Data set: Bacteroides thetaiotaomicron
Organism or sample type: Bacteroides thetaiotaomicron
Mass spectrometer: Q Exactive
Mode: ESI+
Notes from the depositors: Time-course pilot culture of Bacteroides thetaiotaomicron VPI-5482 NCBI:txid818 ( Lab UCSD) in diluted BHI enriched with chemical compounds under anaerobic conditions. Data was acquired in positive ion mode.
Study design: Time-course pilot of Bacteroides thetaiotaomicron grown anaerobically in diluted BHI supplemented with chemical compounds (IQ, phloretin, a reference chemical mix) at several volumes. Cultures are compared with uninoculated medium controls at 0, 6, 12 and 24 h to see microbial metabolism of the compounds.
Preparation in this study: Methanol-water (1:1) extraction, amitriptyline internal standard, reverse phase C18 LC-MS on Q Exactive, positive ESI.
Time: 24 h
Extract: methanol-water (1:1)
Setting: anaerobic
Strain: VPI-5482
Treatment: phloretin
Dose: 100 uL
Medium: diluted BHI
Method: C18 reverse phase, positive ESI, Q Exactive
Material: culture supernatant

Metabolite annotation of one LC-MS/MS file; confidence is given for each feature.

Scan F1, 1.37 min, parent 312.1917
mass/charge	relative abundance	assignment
70.0656	896	C4H8N+ pyrrolinium (proline/pyrrolidine immonium)
72.0812	194	C4H10N+ valine immonium
86.0967	30
98.0603	58
116.0709	192	C5H10NO2+ (piece *N1CCCC1C(=O)O)
169.1339	427	C9H17N2O+ (piece *C1CCCN1C(=O)C(N)C(C)C)
180.0885	140
197.1288	439	C10H17N2O2+ (piece *C(=O)C1CCCN1C(=O)C(N)C(C)C)
213.1238	999	C10H17N2O3+ (piece *N1CCCC1C(=O)N1CCCC1C(=O)O)
312.1926	117	C15H26N3O4+ (precursor)
ID: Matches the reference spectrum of Val-pro-pro. Formula C15H25N3O4, ion [M+H]+, structure CC(C)C(N)C(=O)N1CCCC1C(=O)N1CCCC1C(=O)O. Compound class: Organic Polymers > Polypeptides.

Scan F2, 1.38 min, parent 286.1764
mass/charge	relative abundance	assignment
70.0656	999	C4H8N+
86.0967	169	C5H12N+
116.0708	551	C5H10NO2+
127.0868	618	C6H11N2O+
143.1182	185	C7H15N2O+
155.0818	362	C7H11N2O2+
171.1131	31
173.0925	55	C7H13N2O3+
229.1553	109	C11H21N2O3+ loss of C2H3NO
286.1767	130	C13H24N3O4+ (precursor)
ID: Ion C13H24N3O4+, likely [M+H]+ of C13H23N3O4; structure open. (p = 0.98).
Possible structures for C13H23N3O4 [M+H]+ (probability): Gly-Pro-Ile, CCC(C)C(NC(=O)C1CCCN1C(=O)CN)C(=O)O: 16%; Gly-Pro-Leu, CC(C)CC(NC(=O)C1CCCN1C(=O)CN)C(=O)O: 10%; other: 74%

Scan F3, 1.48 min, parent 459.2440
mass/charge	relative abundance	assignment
70.0656	751	C4H8N+
72.0812	45	C4H10N+
86.0967	108	C5H12N+
102.0551	26
129.0662	31
197.1288	49	C10H17N2O2+
199.1082	50	C9H15N2O3+
215.1397	138	C10H19N2O3+
217.1189	999	C9H17N2O4+
245.1133	45	C10H17N2O5+
ID: Ion formula C20H35N4O8+; adduct and structure open. Class: Polypeptides. (p = 0.99)

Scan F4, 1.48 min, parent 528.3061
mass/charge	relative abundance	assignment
70.0656	999	C4H8N+
86.0967	259	C5H12N+
116.0708	122	C5H10NO2+
183.1496	563	C10H19N2O+
187.1081	106	C8H15N2O3+
199.1080	114	C9H15N2O3+
211.1445	297	C11H19N2O2+
217.1189	541	C9H17N2O4+
312.1924	244	C15H26N3O4+
318.1662	147	C13H24N3O6+
ID: Ion C24H42N5O8+, likely [M+H]+ of C24H41N5O8; structure open. (p = 1.00)

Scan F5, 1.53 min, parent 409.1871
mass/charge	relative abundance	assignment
70.0656	24
86.0967	24
120.0810	29
144.0813	29
146.0603	178	C9H8NO+
159.0922	31
188.0710	999	C11H10NO2+
205.0977	284	C11H13N2O2+
ID: Ion formula C22H25N4O4+; adduct and structure open. Class: Indoles and derivatives. (p = 0.99).
Possible structures for C11H12N2O2 [2M+H]+ (probability): Tryptophan, NC(Cc1c[nH]c2ccccc12)C(=O)O: 30%; other: 70%

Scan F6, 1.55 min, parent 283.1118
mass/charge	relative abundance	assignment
70.0292	42	C3H4NO+
70.0656	47	C4H8N+
86.0967	69	C5H12N+
110.0717	28
120.0812	37
144.0810	33
146.0604	224	C9H8NO+
159.0921	34
188.0710	999	C11H10NO2+ loss of C2H9NOS
205.0978	187	C11H13N2O2+ loss of C2H6OS
ID: Level 4: C13H18N2O3S | [M+H]+.

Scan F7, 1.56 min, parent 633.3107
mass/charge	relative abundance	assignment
72.0812	165	C4H10N+
86.0967	999	C5H12N+
141.0664	64	C6H9N2O2+
159.0767	122	C6H11N2O3+
185.1648	80	C10H21N2O+
187.0716	245	C7H11N2O4+
201.1238	139	C9H17N2O3+
217.0826	96	C8H13N2O5+
229.1186	149	C10H17N2O4+
300.1560	279	C13H22N3O5+
ID: Ion C26H45N6O12+, likely [M+H]+ of C26H44N6O12; structure open. Class: Carboxylic acids and derivatives. (p = 0.99).
Possible structures for C26H44N6O12 [M+H]+ (probability): CCC(C)C(NC(=O)C(CCC(=O)O)NC(=O)CN)C(=O)NC(C(=O)NC(CCC(=O)O)C(=O)NC(CO)C(=O)O)C(C)C (in silico): 15%; other: 85%

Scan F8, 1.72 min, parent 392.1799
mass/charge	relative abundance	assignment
70.0656	999	C4H8N+
86.0967	89	C5H12N+
116.0708	95	C5H10NO2+
120.0810	362	C8H10N+
136.0762	70	C8H10NO+
148.0607	47	C5H10NO4+
217.1340	144	C13H17N2O+
245.1126	693
249.1597	40
392.1815	108	C17H27N3NaO6+ (precursor)
ID: Ion formula C17H27N3NaO6+; adduct and structure open. Another ion of the same compound would help confirm this. (p = 0.95)

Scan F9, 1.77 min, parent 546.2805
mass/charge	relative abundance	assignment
70.0656	142	C4H8N+
72.0812	244	C4H10N+
86.0967	999	C5H12N+
141.0663	63	C6H9N2O2+
148.0607	122	C5H10NO4+
159.0769	131	C6H11N2O3+
185.1652	96	C10H21N2O+
187.0718	263	C7H11N2O4+
247.1295	196	C10H19N2O5+
300.1560	249	C13H22N3O5+
ID: Ion C23H40N5O10+, likely [M+H]+ of C23H39N5O10; structure open. (p = 0.98).
Possible structures for C23H39N5O10 [M+H]+ (probability): CCC(C)C(NC(=O)C(CCC(=O)O)NC(=O)CN)C(=O)NC(C(=O)NC(CCC(=O)O)C(=O)O)C(C)C (in silico): 13%; other: 87%

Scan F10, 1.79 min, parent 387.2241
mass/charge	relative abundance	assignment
70.0656	970	C4H8N+
72.0812	82	C4H10N+
74.0605	62	C3H8NO+
86.0967	136	C5H12N+
127.0869	119	C6H11N2O+
131.0817	67	C5H11N2O2+
155.0819	88	C7H11N2O2+
229.1553	999	C11H21N2O3+
256.1295	59	C11H18N3O4+
286.1771	70	C13H24N3O4+
ID: Ion C17H31N4O6+, likely [M+H]+ of C17H30N4O6; structure open. (p = 1.00).
Possible structures for C17H30N4O6 [M+H]+ (probability): CCC(C)C(NC(=O)C1CCCN1C(=O)CNC(=O)C(N)C(C)O)C(=O)O (in silico): 8%; CC(C)CC(NC(=O)C1CCCN1C(=O)CNC(=O)C(N)C(C)O)C(=O)O (in silico): 5%; other: 87%

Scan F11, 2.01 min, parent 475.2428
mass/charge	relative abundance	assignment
70.0656	263	C4H8N+
72.0812	999	C4H10N+
86.0967	479	C5H12N+
102.0552	172	C4H8NO2+
132.1022	181	C6H14NO2+
201.1238	588	C9H17N2O3+
215.1028	97	C9H15N2O4+
229.1191	310	C10H17N2O4+
247.1301	259	C10H19N2O5+
344.1451	99	C14H22N3O7+
ID: Ion C20H35N4O9+, likely [M+H]+ of C20H34N4O9; structure open. (p = 0.98)

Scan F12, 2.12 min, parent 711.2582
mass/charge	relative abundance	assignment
70.0656	999	C4H8N+
139.0867	365	C7H11N2O+
140.0110	129	C6H4O4+•
167.0816	397	C8H11N2O2+
199.1079	220	C9H15N2O3+
227.1031	322	C10H15N2O4+
229.1195	177	C10H17N2O4+
296.1250	470	C13H18N3O5+
321.1573	224	C15H21N4O4+
344.1826	288	C15H26N3O6+
ID: C27H43N4O18+ fits the precursor and fragments; [M+H]+ of C27H42N4O18. Structure not assigned.

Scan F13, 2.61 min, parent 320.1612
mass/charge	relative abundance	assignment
70.0656	857	C4H8N+
113.0712	175	C5H9N2O+
116.0708	285	C5H10NO2+
120.0810	192	C8H10N+
127.0869	999	C6H11N2O+
130.0654	145	C9H8N+
155.0818	401	C7H11N2O2+
188.0710	467	C11H10NO2+
205.0975	124	C11H13N2O2+
263.1401	127	C14H19N2O3+ loss of C2H3NO
ID: Ion formula C16H22N3O4+; adduct and structure open. (p = 1.00)

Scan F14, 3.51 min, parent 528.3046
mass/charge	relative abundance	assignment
70.0656	999	C4H8N+
86.0967	196	C5H12N+
127.0869	69	C6H11N2O+
155.0818	194	C7H11N2O2+
169.0976	67	C8H13N2O2+
169.1339	61	C9H17N2O+
183.1498	46	C10H19N2O+
197.1286	48	C10H17N2O2+
205.0830	72	C7H13N2O5+
302.1354	643	C12H20N3O6+
ID: Ion C24H42N5O8+, likely [M+H]+ of C24H41N5O8; structure open. Class: Polypeptides. (p = 1.00)

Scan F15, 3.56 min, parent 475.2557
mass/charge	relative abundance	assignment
70.0656	999	C4H8N+
72.0812	187	C4H10N+
86.0967	161	C5H12N+
116.0709	259	C5H10NO2+
136.0760	474	C8H10NO+
169.1340	336	C9H17N2O+
197.1289	371	C10H17N2O2+
233.1290	293	C13H17N2O2+
261.1237	152	C14H17N2O3+
279.1349	156	C14H19N2O4+
ID: Ion C24H35N4O6+, likely [M+H]+ of C24H34N4O6; structure open. Class: Polypeptides. (p = 1.00).
Possible structures for C24H34N4O6 [M+H]+ (probability): CC(C)C(N)C(=O)N1CCCC1C(=O)NC(Cc1ccc(O)cc1)C(=O)N1CCCC1C(=O)O (in silico): 22%; other: 78%

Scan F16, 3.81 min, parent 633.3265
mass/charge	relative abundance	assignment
70.0656	571	C4H8N+
84.0447	577	C4H6NO+
86.0967	270	C5H12N+
101.0712	999	C4H9N2O+
120.0810	646	C8H10N+
148.0608	121	C5H10NO4+
233.1654	415	C14H21N2O+
245.1138	763	C10H17N2O5+
261.1606	157	C15H21N2O2+
389.2197	101	C20H29N4O4+
ID: Ion C30H45N6O9+, likely [M+H]+ of C30H44N6O9; structure open. Class: Polypeptides. (p = 1.00).
Possible structures for C30H44N6O9 [M+H]+ (probability): CC(C)CC(NC(=O)C(N)Cc1ccccc1)C(=O)NC(CCC(N)=O)C(=O)N1CCCC1C(=O)NC(CCC(=O)O)C(=O)O (in silico): 19%; other: 81%

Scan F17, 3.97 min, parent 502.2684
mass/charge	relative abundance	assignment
70.0656	539	C4H8N+
84.0811	467	C5H10N+
116.0708	895	C5H10NO2+
120.0810	712	C8H10N+
129.1025	999	C6H13N2O+
222.1242	416	C11H16N3O2+
240.1347	400	C11H18N3O3+
263.1396	449	C14H19N2O3+
369.1931	340	C20H25N4O3+
387.2037	497	C20H27N4O4+
ID: Ion C25H36N5O6+, likely [M+H]+ of C25H35N5O6; structure open. (p = 0.95).
Possible structures for C25H35N5O6 [M+H]+ (probability): NCCCCC(NC(=O)C1CCC(=O)N1)C(=O)NC(Cc1ccccc1)C(=O)N1CCCC1C(=O)O (in silico): 20%; other: 80%

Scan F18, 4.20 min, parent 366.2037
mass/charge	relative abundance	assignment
60.0450	72	C2H6NO+
69.0703	39
70.0656	106	C4H8N+
86.0967	999	C5H12N+
120.0811	217	C8H10N+
166.0867	365	C9H12NO2+
173.1289	477	C8H17N2O2+
201.1237	310	C9H17N2O3+
207.1132	62	C11H15N2O2+
253.1188	339	C12H17N2O4+
ID: Ion C18H28N3O5+, likely [M+H]+ of C18H27N3O5; structure open. Class: Polypeptides. (p = 0.98).
Possible structures for C18H27N3O5 [M+H]+ (probability): Ile-Ser-Phe, CCC(C)C(N)C(=O)NC(CO)C(=O)NC(Cc1ccccc1)C(=O)O: 50%; Leu-Ser-Phe, CC(C)CC(N)C(=O)NC(CO)C(=O)NC(Cc1ccccc1)C(=O)O: 12%; other: 38%

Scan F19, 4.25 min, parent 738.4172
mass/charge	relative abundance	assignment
70.0656	999	C4H8N+
84.0447	187	C4H6NO+
128.0822	246	C5H10N3O+
129.0660	200	C5H9N2O2+
146.0927	243	C5H12N3O2+
155.0819	582	C7H11N2O2+
226.1558	385	C11H20N3O2+
229.1552	912	C11H21N2O3+
239.1144	193	C10H15N4O3+
257.1253	249
ID: Ion C33H56N9O10+, likely [M+H]+ of C33H55N9O10; structure open. (p = 0.92)

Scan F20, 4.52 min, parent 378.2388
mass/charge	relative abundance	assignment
70.0656	89	C4H8N+
72.0812	444	C4H10N+
86.0967	999	C5H12N+
120.0810	225	C8H10N+
166.0866	81	C9H12NO2+
185.1653	793	C10H21N2O+
213.1602	252	C11H21N2O2+
219.1499	86	C13H19N2O+
265.1559	36
279.1710	33
ID: Ion C20H32N3O4+, likely [M+H]+ of C20H31N3O4; structure open. Class: Polypeptides. (p = 1.00).
Possible structures for C20H31N3O4 [M+H]+ (probability): Ile-Val-Phe, CCC(C)C(N)C(=O)NC(C(=O)NC(Cc1ccccc1)C(=O)O)C(C)C: 44%; Leu-Val-Phe, CC(C)CC(N)C(=O)NC(C(=O)NC(Cc1ccccc1)C(=O)O)C(C)C: 4%; Val-Ile-Phe, CCC(C)C(NC(=O)C(N)C(C)C)C(=O)NC(Cc1ccccc1)C(=O)O: 3%; other: 49%

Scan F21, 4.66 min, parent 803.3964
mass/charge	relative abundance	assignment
70.0656	791	C4H8N+
86.0603	423	C4H8NO+
86.0968	264	C5H12N+
120.0811	276	C8H10N+
143.0820	158	C6H11N2O2+
171.0767	615	C7H11N2O3+
203.1030	999	C8H15N2O4+
233.1293	176	C13H17N2O2+
318.1468	140	C17H16N7+
373.1725	278
ID: Ion C37H55N8O12+, likely [M+H]+ of C37H54N8O12; structure open. Class: Polypeptides. (p = 0.92)

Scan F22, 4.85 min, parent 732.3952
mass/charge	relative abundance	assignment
70.0656	727	C4H8N+
84.0447	593	C4H6NO+
86.0967	317	C5H12N+
101.0712	999	C4H9N2O+
120.0811	655	C8H10N+
199.1082	338	C9H15N2O3+
227.1033	448	C10H15N2O4+
229.1189	249	C10H17N2O4+
233.1655	424	C14H21N2O+
344.1826	700
ID: Ion C35H54N7O10+, likely [M+H]+ of C35H53N7O10; structure open. Class: Carboxylic acids and derivatives. (p = 0.94).
Possible structures for C35H53N7O10 [M+H]+ (probability): CC(C)CC(NC(=O)C(N)Cc1ccccc1)C(=O)NC(CCC(N)=O)C(=O)N1CCCC1C(=O)NC(CCC(=O)O)C(=O)NC(C(=O)O)C(C)C (in silico): 19%; other: 81%

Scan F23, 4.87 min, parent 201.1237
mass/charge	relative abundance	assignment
69.0704	185	C5H9+
86.0967	999	C5H12N+
88.0395	215	C3H6NO2+
96.0809	86	C6H10N+
98.0238	115	C4H4NO2+
138.0914	79	C8H12NO+ loss of CH5NO2
141.1026	359	C7H13N2O+ loss of C2H4O2
156.1024	560	C8H14NO2+ loss of CH3NO
183.1130	79	C9H15N2O2+ loss of H2O
201.1238	247	C9H17N2O3+ (precursor)
ID: Tentative composition C9H17N2O3+. (p = 0.89)

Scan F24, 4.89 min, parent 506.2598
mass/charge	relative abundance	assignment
70.0656	488	C4H8N+
72.0812	126	C4H10N+
86.0603	723	C4H8NO+
86.0968	199	C5H12N+
120.0812	269	C8H10N+
143.0821	240	C6H11N2O2+
171.0767	356	C7H11N2O3+
177.1029	154	C10H13N2O+
189.1236	105	C8H17N2O3+
302.1718	999	C13H24N3O5+
ID: Ion C24H36N5O7+, likely [M+H]+ of C24H35N5O7; structure open. (p = 0.97)

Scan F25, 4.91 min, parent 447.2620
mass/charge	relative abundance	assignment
70.0656	794	C4H8N+
86.0967	36
120.0810	202	C8H10N+
183.1495	46	C10H19N2O+
191.1183	120	C11H15N2O+
219.1133	22
229.1553	999	C11H21N2O3+
ID: Ion C23H35N4O5+, likely [M+H]+ of C23H34N4O5; structure open. Class: Polypeptides. (p = 0.93)

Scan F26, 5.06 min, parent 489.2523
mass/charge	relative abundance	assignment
70.0656	535	C4H8N+
72.0812	170	C4H10N+
86.0967	149	C5H12N+
116.0708	285	C5H10NO2+
120.0810	210	C8H10N+
136.0764	25
154.0741	30
201.1236	30
217.1337	59	C13H17N2O+
245.1290	999	C14H17N2O2+
ID: Ion formula C28H33N4O4+; adduct and structure open. Class: Carboxylic acids and derivatives. (p = 0.99)

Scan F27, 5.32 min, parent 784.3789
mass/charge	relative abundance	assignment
70.0656	999	C4H8N+
86.0970	193	C5H12N+
116.0711	285	C5H10NO2+
180.1029	209	C10H14NO2+
216.1229	374	C10H18NO4+
217.1339	805	C13H17N2O+
245.1291	548	C14H17N2O2+
313.1566	173
343.1678	230	C22H21N3O+•
360.1920	276	C19H26N3O4+
ID: Ion C39H54N5O12+, likely [M+H]+ of C39H53N5O12; structure open. (p = 0.92).
Possible structures for C39H53N5O12 [M+H]+ (probability): CC(C)C(NCC(=O)C(O)C(O)C(O)CO)C(=O)NC(Cc1ccc(O)cc1)C(=O)N1CCCC1C(=O)NC(Cc1ccccc1)C(=O)N1CCCC1C(=O)O (in silico): 12%; CC(C)C(NC(=O)C(Cc1ccc(O)cc1)NCC(=O)C(O)C(O)C(O)CO)C(=O)N1CCCC1C(=O)NC(Cc1ccccc1)C(=O)N1CCCC1C(=O)O (in silico): 3%; other: 85%

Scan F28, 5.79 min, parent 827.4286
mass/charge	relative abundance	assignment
70.0656	999	C4H8N+
86.0967	135	C5H12N+
98.0604	246	C5H8NO+
120.0810	804	C8H10N+
126.0551	247	C6H8NO2+
167.1182	119	C9H15N2O+
195.1131	134	C10H15N2O2+
217.1341	547	C13H17N2O+
245.1323	311
342.1811	137	C19H24N3O3+
ID: Ion formula C40H59N8O11+; adduct and structure open. (p = 0.91)

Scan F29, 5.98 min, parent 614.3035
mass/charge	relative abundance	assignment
84.0447	613	C4H6NO+
86.0967	486	C5H12N+
102.0552	999	C4H8NO2+
132.1022	326	C6H14NO2+
197.1287	812	C10H17N2O2+
225.1237	231	C11H17N2O3+
241.0824	477	C10H13N2O5+
243.1345	539	C11H19N2O4+
259.0930	406	C10H15N2O6+
354.1665	169	C16H24N3O6+
ID: Ion C27H44N5O11+, likely [M+H]+ of C27H43N5O11; structure open. Class: Polypeptides. (p = 0.96).
Possible structures for C27H43N5O11 [M+H]+ (probability): CC(C)CC(NC(=O)C(CCC(=O)O)NC(=O)C(CCC(=O)O)NC(=O)C(CC(C)C)NC(=O)C1CCC(=O)N1)C(=O)O (in silico): 11%; CCC(C)C(NC(=O)C(CCC(=O)O)NC(=O)C(CCC(=O)O)NC(=O)C(NC(=O)C1CCC(=O)N1)C(C)CC)C(=O)O (in silico): 5%; other: 84%

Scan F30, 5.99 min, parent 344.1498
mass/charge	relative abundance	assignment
70.0655	95	C4H8N+
107.0493	755	C7H7O+
178.0870	42	C10H12NO2+
179.0706	247	C10H11O3+
196.0974	77	C10H14NO3+
207.0656	330	C11H11O4+
221.0813	425	C12H13O4+
309.1134	41	C19H17O4+ loss of H2O + NH3
327.1230	185	C19H19O5+ loss of NH3
344.1500	999	C19H22NO5+ (precursor)
ID: Ion formula C19H22NO5+; adduct and structure open. (p = 0.99)

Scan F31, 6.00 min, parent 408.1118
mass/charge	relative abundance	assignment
107.0493	422	C7H7O+
122.0273	74	C3H8NO2S+
139.0392	403	C7H7O3+
163.0393	80	C9H7O3+
181.0498	834	C9H9O4+
193.0499	108	C10H9O4+
269.0816	31
287.0919	999	C16H15O5+
ID: Ion formula C19H22NO7S+; adduct and structure open. (p = 0.98)

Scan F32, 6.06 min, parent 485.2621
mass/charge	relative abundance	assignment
84.0447	382	C4H6NO+
86.0967	768	C5H12N+
102.0552	748	C4H8NO2+
129.0659	132	C5H9N2O2+
132.1022	235	C6H14NO2+
141.0662	61	C6H9N2O2+
197.1288	999	C10H17N2O2+
225.1239	211	C11H17N2O3+
243.1345	351	C11H19N2O4+
354.1663	80	C16H24N3O6+
ID: Ion C22H37N4O8+, likely [M+H]+ of C22H36N4O8; structure open. Class: Polypeptides. (p = 0.91)

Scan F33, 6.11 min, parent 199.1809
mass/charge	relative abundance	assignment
70.0656	149	C4H8N+
86.0966	444	C5H12N+
106.9921	351
125.0028	297
125.0710	129
153.1025	178
154.1592	999	C10H20N+ loss of CH3NO
158.0033	399
181.0972	184
199.1811	369	C11H23N2O+ (precursor)
ID: Ion formula C11H23N2O+; adduct and structure open. Possibly formed in the source. (p = 0.94)

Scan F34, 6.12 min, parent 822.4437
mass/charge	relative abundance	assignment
70.0656	999	C4H8N+
72.0812	299	C4H10N+
116.0708	228	C5H10NO2+
120.0808	211	C8H10N+
173.1287	478	C8H17N2O2+
201.1234	548	C9H17N2O3+
217.1342	707	C13H17N2O+
245.1291	433	C14H17N2O2+
300.1927	190
360.1925	199	C19H26N3O4+
ID: Ion C42H60N7O10+, likely [M+H]+ of C42H59N7O10; structure open. Class: Carboxylic acids and derivatives. (p = 0.99).
Possible structures for C42H59N7O10 [M+H]+ (probability): CC(C)CC(NC(=O)C(N)CO)C(=O)NC(C(=O)NC(Cc1ccc(O)cc1)C(=O)N1CCCC1C(=O)NC(Cc1ccccc1)C(=O)N1CCCC1C(=O)O)C(C)C (in silico): 7%; CCC(C)C(NC(=O)C(N)CO)C(=O)NC(C(=O)NC(Cc1ccc(O)cc1)C(=O)N1CCCC1C(=O)NC(Cc1ccccc1)C(=O)N1CCCC1C(=O)O)C(C)C (in silico): 3%; other: 90%

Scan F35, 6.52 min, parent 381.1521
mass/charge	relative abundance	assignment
86.0966	999	C5H12N+
122.0273	366	C3H8NO2S+
132.1022	684	C6H14NO2+
133.0142	528
172.0797	333	C8H14NOS+
214.1264	845	C11H20NOS+
222.0618	452	C8H16NO2S2+
260.1320	348	C12H22NO3S+
262.1476	550	C12H24NO3S+
381.1516	449	C15H29N2O5S2+ (precursor)
ID: Ion C15H29N2O5S2+, likely [M+H]+ of C15H28N2O5S2; structure open. Class: Carboxylic acids and derivatives. (p = 0.99)

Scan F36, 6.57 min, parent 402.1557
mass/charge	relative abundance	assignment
74.0240	80	C2H4NO2+
107.0494	999	C7H7O+
128.0709	82	C6H10NO2+
175.0756	75	C11H11O2+
181.0866	128	C10H13O3+
208.0964	86	C11H14NO3+
223.0969	398	C12H15O4+
254.1028	261	C12H16NO5+
329.1399	164	C19H21O5+ loss of C2H3NO2
402.1556	603	C21H24NO7+ (precursor)
ID: Ion formula C21H24NO7+; adduct and structure open. (p = 0.98)

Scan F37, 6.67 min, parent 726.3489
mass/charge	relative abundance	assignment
70.0655	906	C4H8N+
86.0968	175	C5H12N+
146.0274	121	C5H8NO2S+
167.0822	69	C8H11N2O2+
183.1497	59	C10H19N2O+
184.1081	86	C8H14N3O2+
212.1036	522	C9H14N3O3+
229.1552	999	C11H21N2O3+
259.1120	66
440.2510	190
ID: Ion C32H52N7O10S+, likely [M+H]+ of C32H51N7O10S; structure open. (p = 0.94)

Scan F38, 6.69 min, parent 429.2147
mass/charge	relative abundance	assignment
86.0967	999	C5H12N+
130.0654	323	C9H8N+
132.0812	316	C9H10N+
132.1021	784	C6H14NO2+
159.0921	195	C10H11N2+
187.0868	372	C11H11N2O+
225.1027	144	C14H13N2O+
270.1246	521	C15H16N3O2+
280.1082	205	C16H14N3O2+
298.1201	194	C16H16N3O3+
ID: Ion C22H29N4O5+, likely [M+H]+ of C22H28N4O5; structure open. (p = 0.97).
Possible structures for C22H28N4O5 [M+H]+ (probability): CC(C)CC(NC(=O)C(Cc1c[nH]c2ccccc12)NC(=O)C1CCC(=O)N1)C(=O)O (in silico): 8%; CCC(C)C(NC(=O)C(Cc1c[nH]c2ccccc12)NC(=O)C1CCC(=O)N1)C(=O)O (in silico): 6%; other: 86%
